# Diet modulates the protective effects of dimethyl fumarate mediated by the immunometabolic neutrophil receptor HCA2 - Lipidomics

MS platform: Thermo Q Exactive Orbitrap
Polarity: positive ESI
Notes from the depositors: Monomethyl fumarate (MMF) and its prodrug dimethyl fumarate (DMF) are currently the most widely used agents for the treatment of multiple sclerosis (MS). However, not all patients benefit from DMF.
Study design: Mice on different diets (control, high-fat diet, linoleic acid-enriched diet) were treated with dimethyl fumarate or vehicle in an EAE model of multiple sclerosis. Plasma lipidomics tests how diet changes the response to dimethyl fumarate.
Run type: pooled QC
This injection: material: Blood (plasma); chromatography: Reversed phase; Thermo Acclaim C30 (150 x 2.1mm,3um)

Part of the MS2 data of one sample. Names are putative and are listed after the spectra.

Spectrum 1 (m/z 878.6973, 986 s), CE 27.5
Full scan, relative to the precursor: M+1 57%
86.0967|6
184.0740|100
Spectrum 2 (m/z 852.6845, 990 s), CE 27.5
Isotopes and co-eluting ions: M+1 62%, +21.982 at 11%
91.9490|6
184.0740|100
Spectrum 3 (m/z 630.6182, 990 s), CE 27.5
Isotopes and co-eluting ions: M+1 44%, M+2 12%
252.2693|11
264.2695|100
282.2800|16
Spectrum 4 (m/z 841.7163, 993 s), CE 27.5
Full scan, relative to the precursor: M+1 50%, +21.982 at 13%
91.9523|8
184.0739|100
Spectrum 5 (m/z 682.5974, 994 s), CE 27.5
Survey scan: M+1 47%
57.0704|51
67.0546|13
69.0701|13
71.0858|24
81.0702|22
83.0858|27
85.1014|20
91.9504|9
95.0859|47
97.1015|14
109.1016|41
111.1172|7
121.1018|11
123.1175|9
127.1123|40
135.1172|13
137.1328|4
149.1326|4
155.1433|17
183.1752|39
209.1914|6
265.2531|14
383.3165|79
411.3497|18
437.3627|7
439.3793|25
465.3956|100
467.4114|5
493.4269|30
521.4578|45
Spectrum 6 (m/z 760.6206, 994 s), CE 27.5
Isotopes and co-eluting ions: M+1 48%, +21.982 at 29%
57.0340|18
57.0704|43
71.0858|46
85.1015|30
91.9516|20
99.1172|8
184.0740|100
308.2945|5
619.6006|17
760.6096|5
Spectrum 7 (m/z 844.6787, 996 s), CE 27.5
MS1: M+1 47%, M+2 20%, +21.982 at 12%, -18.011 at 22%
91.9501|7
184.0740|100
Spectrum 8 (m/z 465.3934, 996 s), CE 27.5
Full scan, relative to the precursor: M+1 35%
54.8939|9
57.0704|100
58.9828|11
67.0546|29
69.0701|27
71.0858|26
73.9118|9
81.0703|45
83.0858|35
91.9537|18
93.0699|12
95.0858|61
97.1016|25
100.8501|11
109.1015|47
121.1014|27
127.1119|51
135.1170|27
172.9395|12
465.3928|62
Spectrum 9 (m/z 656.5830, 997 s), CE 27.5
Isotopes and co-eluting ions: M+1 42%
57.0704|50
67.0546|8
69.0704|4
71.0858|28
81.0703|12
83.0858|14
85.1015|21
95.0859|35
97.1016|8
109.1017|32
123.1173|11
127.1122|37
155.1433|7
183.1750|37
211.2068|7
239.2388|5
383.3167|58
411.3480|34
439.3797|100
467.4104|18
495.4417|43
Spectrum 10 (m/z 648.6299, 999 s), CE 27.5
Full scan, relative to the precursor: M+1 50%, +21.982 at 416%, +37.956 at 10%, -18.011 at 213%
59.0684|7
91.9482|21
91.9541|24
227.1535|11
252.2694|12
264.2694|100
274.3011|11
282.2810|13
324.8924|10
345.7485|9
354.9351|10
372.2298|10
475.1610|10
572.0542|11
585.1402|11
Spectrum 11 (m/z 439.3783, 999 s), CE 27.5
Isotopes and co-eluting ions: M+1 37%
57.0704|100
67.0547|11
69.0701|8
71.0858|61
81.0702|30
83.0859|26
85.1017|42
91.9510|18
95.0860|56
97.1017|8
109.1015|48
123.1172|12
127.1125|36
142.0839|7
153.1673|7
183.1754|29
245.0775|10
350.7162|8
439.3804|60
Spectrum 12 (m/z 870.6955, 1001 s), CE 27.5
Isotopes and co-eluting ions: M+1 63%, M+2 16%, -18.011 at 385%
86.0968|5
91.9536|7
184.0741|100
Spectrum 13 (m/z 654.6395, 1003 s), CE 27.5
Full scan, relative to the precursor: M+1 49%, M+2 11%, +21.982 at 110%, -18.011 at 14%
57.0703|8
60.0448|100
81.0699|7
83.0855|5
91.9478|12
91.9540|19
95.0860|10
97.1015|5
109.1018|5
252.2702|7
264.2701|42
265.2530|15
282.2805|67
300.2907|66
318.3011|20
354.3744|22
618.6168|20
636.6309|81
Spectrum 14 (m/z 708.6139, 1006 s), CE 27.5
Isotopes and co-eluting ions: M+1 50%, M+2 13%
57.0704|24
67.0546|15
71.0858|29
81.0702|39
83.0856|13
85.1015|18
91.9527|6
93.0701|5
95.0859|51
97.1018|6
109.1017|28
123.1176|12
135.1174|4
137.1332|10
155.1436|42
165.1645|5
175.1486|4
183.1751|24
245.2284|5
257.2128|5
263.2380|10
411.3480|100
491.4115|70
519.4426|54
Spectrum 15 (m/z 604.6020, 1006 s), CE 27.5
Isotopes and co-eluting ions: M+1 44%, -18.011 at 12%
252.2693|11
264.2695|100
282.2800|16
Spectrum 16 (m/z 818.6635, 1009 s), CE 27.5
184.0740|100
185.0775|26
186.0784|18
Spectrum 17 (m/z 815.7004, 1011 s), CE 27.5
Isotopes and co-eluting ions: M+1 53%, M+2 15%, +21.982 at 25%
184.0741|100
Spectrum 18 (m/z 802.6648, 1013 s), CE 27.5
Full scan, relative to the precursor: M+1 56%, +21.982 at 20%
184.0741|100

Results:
1 (878.6973): [M+H]+ of PC O-44:5, C52H96NO7P (rule-based lipid annotation). Only the total of carbons and double bonds is known.
2 (852.6845): ether phosphatidylcholine; PC O-42:4; C50H94NO7P; [M+H]+. Only the total of carbons and double bonds is known.
3 (630.6182): Lipid: Cer 18:1;O2/24:1 (C42H81NO3, [M+H-H2O]+). Double-bond positions are not determined.
4 (841.7163): SM 44:2;O2, C49H97N2O6P, [M+H]+; sphingomyelin by its class-specific fragments.
5 (682.5974): Lipid: TG 38:1 (C41H76O6, [M+NH4]+).
6 (760.6206): Ion formula C43H87NO7P+; adduct and structure open.
7 (844.6787): phosphatidylcholine; PC 40:1; C48H94NO8P; [M+H]+.
8 (465.3934): C29H53O4+; most likely C29H54O5 as [M+H-H2O]+. No structure assigned. (p = 0.94)
9 (656.5830): Lipid: TG 36:0 (C39H74O6, [M+NH4]+).
10 (648.6299): Cer 18:1;O2/24:1, C42H81NO3, [M+H]+; ceramide by its class-specific fragments. Double-bond positions are not determined.
11 (439.3783): Ion formula C27H51O4+; adduct and structure open. Possibly formed in the source.
12 (870.6955): phosphatidylcholine; PC 42:2; C50H96NO8P; [M+H]+.
13 (654.6395): C41H84NO4+; most likely C41H83NO4 as [M+H]+. No structure assigned. (p = 1.00)
14 (708.6139): Lipid: TG 40:2 (C43H78O6, [M+NH4]+).
15 (604.6020): ceramide; Cer 18:1;O2/22:0; C40H79NO3; [M+H-H2O]+.
16 (818.6635): C46H93NO8P+; most likely C46H92NO8P as [M+H]+. No structure assigned. Class: Glycerophospholipids.
17 (815.7004): [M+H]+ of SM 42:1;O2, C47H95N2O6P.
18 (802.6648): Lipid: PC O-38:1 (C46H92NO7P, [M+H]+).
